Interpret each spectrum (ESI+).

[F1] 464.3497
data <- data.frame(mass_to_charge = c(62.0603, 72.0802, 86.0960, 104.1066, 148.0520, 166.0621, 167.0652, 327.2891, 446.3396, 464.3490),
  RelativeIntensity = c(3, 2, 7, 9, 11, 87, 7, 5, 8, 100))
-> Ion formula C24H51NO5P+; adduct and structure open. Another ion of the same compound would help confirm this. RT = 211 s

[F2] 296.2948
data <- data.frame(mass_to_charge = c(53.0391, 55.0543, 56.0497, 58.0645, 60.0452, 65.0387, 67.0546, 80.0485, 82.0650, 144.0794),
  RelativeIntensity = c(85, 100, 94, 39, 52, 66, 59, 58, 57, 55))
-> Best ion formula, uncertain: C19H38NO+. RT = 81 s

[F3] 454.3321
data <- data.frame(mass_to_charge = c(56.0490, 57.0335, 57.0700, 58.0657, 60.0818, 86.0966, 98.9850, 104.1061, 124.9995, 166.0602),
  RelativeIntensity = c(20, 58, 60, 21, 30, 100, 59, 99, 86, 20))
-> Fragments: 124.9995 C2H6O4P+, 104.1061 C5H14NO+, 86.0966 C5H12N+. Ion formula C22H49NO6P+; adduct and structure open. Class: Glycerophospholipids. RT = 209 s

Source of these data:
Species: Tunicata
MS platform: 6545 Q-TOF LC/MS
Study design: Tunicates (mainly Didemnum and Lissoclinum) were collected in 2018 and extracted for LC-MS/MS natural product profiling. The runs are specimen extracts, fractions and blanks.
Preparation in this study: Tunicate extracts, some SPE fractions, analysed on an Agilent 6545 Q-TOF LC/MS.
Material: tunicate
Method: Agilent 6545 Q-TOF LC/MS
Data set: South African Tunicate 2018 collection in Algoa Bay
Tags: tunicate, Didemnum, lissoclinum, Proteobacteria, Natural Product, South African
Repository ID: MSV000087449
